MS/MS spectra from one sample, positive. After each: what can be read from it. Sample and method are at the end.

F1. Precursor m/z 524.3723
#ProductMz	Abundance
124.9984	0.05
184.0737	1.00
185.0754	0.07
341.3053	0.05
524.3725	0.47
Ion formula C26H55NO7P+; adduct and structure open. Class: Glycerophospholipids. Confidence 1.00. RT = 8.0 min

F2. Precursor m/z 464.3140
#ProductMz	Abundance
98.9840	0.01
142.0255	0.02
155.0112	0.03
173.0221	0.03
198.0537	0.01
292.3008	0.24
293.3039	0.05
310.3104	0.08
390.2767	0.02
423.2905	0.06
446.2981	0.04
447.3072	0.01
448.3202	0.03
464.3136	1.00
Ion C23H47NO6P+, likely [M+H]+ of C23H46NO6P; structure open. Class: Glycerophospholipids. Confidence 0.95. RT = 7.6 min.
Ranked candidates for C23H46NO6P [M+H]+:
- CCCCCC=CCC=CCCCCCCCCNCCOP(=O)(O)OCC(O)CO (in silico), p=0.14
- other, p=0.86

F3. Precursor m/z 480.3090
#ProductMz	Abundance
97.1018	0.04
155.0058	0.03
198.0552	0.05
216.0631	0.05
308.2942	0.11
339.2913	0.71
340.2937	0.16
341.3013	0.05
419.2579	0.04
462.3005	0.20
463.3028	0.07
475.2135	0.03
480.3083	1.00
Fragments are those of a lysophosphatidylethanolamine. Mass fits LPE 18:1, C23H46NO7P, as [M+H]+. RT = 7.4 min

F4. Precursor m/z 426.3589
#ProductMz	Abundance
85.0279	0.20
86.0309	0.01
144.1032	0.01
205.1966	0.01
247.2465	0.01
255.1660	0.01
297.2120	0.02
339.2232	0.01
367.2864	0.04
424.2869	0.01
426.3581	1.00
Fragments are those of a acylcarnitine. Mass fits CAR 18:1, C25H47NO4, as [M+H]+. RT = 7.9 min

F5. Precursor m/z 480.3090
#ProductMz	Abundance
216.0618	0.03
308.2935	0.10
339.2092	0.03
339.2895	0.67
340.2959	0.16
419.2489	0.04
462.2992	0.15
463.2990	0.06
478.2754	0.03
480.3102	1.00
Assigned ions: 462.2992 C23H45NO6P+, 339.2895 C21H39O3+. Lipid: LPE 18:1 (C23H46NO7P, [M+H]+). RT = 7.4 min

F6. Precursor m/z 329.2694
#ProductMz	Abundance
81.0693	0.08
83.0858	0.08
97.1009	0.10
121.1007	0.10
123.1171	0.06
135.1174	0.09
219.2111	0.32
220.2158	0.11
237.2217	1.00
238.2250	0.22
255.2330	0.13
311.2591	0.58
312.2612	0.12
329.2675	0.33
Main product ions: 311.2591 C19H35O3+, 237.2217 C16H29O+, 219.2111 C16H27+. Ion formula C19H37O4+; adduct and structure open. Confidence 1.00. RT = 8.5 min

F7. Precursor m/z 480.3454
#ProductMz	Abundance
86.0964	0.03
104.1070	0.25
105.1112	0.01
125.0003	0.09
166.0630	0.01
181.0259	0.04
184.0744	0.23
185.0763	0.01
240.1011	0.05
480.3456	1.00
Peaks explained: 184.0744 C5H15NO4P+, 181.0259 C5H10O5P+, 166.0630 C5H13NO3P+, 125.0003 C2H6O4P+, 104.1070 C5H14NO+, 86.0964 C5H12N+. Ion formula C24H51NO6P+; adduct and structure open. Class: Glycerophospholipids. Confidence 1.00. RT = 7.5 min

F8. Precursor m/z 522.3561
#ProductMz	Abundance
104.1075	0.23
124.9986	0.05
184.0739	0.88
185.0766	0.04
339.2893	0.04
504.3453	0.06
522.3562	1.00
Lipid: LPC 18:1 (C26H52NO7P, [M+H]+). RT = 7.5 min

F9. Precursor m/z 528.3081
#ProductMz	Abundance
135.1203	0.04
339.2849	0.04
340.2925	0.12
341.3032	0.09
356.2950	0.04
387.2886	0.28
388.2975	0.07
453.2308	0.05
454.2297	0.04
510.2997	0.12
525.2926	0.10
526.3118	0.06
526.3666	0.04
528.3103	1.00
Lipid: LPE 22:5 (C27H46NO7P, [M+H]+). RT = 7.3 min

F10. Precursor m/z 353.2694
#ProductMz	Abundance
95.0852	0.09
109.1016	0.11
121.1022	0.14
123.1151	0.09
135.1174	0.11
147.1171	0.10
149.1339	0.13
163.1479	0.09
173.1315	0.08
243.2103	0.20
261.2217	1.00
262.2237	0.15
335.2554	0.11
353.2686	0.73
Ion formula C21H37O4+; adduct and structure open. Confidence 1.00. RT = 8.3 min

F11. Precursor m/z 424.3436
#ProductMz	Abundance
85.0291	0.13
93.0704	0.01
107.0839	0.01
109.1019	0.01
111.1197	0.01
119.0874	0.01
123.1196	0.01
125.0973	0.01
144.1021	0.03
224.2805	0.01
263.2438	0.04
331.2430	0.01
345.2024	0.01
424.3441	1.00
Peaks explained: 144.1021 C7H14NO2+, 85.0291 C4H5O2+. acylcarnitine; CAR 18:2; C25H45NO4; [M+H]+. The chain is known only by its carbons and double bonds. RT = 7.3 min

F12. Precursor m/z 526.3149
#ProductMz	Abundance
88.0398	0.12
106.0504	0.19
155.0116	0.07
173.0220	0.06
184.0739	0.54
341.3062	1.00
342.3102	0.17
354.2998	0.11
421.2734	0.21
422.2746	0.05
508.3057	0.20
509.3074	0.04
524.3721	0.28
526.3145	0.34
[M+H]+ of LPS 18:0, C24H48NO9P. Confidence 0.95. RT = 8.0 min

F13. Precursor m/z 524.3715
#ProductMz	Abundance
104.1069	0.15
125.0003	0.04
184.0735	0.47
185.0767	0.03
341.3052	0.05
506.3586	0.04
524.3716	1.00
Fragments: 184.0735 C5H15NO4P+, 104.1069 C5H14NO+. [M+H]+ of LPC 18:0, C26H54NO7P (rule-based lipid annotation). RT = 8.1 min

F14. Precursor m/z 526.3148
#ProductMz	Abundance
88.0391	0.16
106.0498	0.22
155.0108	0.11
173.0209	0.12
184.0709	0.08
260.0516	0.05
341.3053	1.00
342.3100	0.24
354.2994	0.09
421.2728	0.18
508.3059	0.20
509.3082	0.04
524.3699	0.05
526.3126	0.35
[M+H]+ of LPS 18:0, C24H48NO9P. Confidence 0.94. RT = 8.1 min

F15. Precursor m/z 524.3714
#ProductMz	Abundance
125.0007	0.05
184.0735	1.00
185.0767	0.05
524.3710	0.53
Assigned ions: 184.0735 C5H15NO4P+, 125.0007 C2H6O4P+. Ion formula C26H55NO7P+; adduct and structure open. Class: Glycerophospholipids. Confidence 1.00. RT = 8.0 min

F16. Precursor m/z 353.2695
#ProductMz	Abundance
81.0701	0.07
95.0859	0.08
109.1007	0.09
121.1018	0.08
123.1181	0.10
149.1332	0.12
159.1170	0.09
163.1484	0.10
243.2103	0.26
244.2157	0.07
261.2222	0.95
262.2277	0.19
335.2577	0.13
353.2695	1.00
Ion formula C21H37O4+; adduct and structure open. Class: Fatty Acyls. Confidence 1.00. RT = 8.2 min

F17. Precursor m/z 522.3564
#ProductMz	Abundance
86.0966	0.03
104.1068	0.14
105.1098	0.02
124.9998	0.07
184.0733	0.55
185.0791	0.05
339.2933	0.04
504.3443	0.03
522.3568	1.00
Fragment formulas: 184.0733 C5H15NO4P+, 104.1068 C5H14NO+. Level 3: LPC 18:1 | C26H52NO7P | [M+H]+. RT = 7.5 min

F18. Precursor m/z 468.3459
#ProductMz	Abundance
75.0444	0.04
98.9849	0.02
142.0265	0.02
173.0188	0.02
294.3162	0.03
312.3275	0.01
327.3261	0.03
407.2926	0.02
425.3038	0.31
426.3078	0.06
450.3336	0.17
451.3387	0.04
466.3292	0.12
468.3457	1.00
Fragment formulas: 450.3336 C23H49NO5P+, 425.3038 C21H46O6P+, 294.3162 C20H40N+, 75.0444 C3H7O2+. [M+H]+ of LPE O-18:0, C23H50NO6P. Confidence 0.90. RT = 8.3 min

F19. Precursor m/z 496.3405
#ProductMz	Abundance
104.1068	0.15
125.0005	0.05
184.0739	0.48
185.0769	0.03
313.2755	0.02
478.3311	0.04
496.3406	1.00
[M+H]+ of LPC 16:0, C24H50NO7P (rule-based lipid annotation). Branching and the place of the chain on the backbone are not determined. RT = 7.2 min

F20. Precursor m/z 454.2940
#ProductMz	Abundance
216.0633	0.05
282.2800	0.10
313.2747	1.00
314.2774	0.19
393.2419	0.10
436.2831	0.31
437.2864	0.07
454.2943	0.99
[M+H]+ of LPE 16:0, C21H44NO7P (rule-based lipid annotation). RT = 7.2 min

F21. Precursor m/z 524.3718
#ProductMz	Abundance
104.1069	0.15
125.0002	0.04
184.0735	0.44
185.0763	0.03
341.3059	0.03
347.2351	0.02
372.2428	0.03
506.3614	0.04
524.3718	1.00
Level 3: LPC 18:0 | C26H54NO7P | [M+H]+. RT = 8.2 min

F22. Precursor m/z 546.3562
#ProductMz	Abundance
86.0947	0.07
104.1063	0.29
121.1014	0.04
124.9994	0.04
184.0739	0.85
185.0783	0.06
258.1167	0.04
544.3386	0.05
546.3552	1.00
Main product ions: 184.0739 C5H15NO4P+, 124.9994 C2H6O4P+, 121.1014 C9H13+, 104.1063 C5H14NO+. Level 3: LPC 20:3 | C28H52NO7P | [M+H]+. The chain is known only by its carbons and double bonds. RT = 7.3 min

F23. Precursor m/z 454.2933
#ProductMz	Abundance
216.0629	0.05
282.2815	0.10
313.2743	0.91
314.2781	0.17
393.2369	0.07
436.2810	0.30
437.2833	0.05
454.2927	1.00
Level 3: LPE 16:0 | C21H44NO7P | [M+H]+. RT = 7.2 min

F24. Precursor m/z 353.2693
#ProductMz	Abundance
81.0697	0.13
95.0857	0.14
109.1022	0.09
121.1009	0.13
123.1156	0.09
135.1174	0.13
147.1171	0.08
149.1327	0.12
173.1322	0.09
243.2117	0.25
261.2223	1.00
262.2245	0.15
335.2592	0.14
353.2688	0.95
Ion formula C21H37O4+; adduct and structure open. Class: Fatty Acyls. Confidence 1.00. RT = 8.2 min

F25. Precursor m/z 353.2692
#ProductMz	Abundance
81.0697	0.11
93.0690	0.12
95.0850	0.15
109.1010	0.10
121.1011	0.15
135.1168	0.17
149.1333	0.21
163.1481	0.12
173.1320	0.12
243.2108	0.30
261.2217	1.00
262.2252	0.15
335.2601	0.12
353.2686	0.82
Main product ions: 261.2217 C18H29O+, 243.2108 C18H27+, 149.1333 C11H17+, 135.1168 C10H15+. Ion formula C21H37O4+; adduct and structure open. Class: Fatty Acyls. Confidence 1.00. RT = 8.2 min

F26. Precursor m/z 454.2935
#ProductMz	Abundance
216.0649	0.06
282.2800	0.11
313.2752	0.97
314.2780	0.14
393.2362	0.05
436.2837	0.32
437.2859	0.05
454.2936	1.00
lysophosphatidylethanolamine; LPE 16:0; C21H44NO7P; [M+H]+. RT = 7.1 min

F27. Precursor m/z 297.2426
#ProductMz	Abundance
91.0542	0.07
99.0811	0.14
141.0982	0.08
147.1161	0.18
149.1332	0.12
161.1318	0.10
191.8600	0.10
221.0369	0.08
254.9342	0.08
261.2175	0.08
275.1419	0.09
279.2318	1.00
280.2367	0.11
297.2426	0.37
Main product ions: 279.2318 C18H31O2+, 149.1332 C11H17+, 147.1161 C11H15+, 99.0811 C6H11O+. Ion formula C18H33O3+; adduct and structure open. Confidence 1.00. RT = 7.8 min

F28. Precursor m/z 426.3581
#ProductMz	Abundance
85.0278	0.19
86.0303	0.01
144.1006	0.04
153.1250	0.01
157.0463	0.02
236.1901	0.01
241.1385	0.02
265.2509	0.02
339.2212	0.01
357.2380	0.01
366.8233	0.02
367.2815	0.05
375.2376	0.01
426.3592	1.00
Ion formula C25H48NO4+; adduct and structure open. Class: Fatty Acyls. Confidence 0.97. RT = 7.9 min

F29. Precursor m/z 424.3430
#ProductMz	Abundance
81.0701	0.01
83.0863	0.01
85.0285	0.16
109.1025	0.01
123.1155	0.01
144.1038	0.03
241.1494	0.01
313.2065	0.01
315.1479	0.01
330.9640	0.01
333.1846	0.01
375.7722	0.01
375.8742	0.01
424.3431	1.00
Ion formula C25H46NO4+; adduct and structure open. Class: Fatty Acyls. Confidence 0.99. RT = 7.3 min

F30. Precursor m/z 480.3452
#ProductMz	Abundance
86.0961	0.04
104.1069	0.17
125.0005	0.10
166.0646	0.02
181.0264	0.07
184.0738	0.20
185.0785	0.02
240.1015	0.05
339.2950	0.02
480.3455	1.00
Assigned ions: 184.0738 C5H15NO4P+, 104.1069 C5H14NO+. Ion C24H51NO6P+, likely [M+H]+ of C24H50NO6P; structure open. Class: Glycerophospholipids. Confidence 0.99. RT = 7.5 min

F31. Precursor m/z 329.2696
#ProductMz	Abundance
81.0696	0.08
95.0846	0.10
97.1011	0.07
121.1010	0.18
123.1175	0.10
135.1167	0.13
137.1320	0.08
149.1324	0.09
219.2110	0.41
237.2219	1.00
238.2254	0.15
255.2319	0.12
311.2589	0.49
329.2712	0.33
Ion formula C19H37O4+; adduct and structure open. Confidence 1.00. RT = 8.5 min

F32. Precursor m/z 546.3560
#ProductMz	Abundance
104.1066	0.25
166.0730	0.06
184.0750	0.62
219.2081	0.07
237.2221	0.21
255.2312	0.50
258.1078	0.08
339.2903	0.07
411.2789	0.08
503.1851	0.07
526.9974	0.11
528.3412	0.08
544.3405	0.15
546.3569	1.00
Fragments: 255.2312 C16H31O2+, 184.0750 C12H10NO+, 104.1066 C5H14NO+. Level 3: LPC 20:3 | C28H52NO7P | [M+H]+. Double-bond position and branching are not determined. RT = 7.3 min

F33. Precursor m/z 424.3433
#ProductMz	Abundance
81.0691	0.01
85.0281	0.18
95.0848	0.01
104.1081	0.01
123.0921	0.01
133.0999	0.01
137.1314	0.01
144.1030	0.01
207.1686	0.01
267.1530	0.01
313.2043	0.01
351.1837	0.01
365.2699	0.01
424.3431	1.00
acylcarnitine; CAR 18:2; C25H45NO4; [M+H]+. RT = 7.3 min

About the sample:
Species: Mus musculus
MS platform: Bruker impact HD (Q-TOF)
Time: embryonic day 17.5
Material: maternal small intestine
Project: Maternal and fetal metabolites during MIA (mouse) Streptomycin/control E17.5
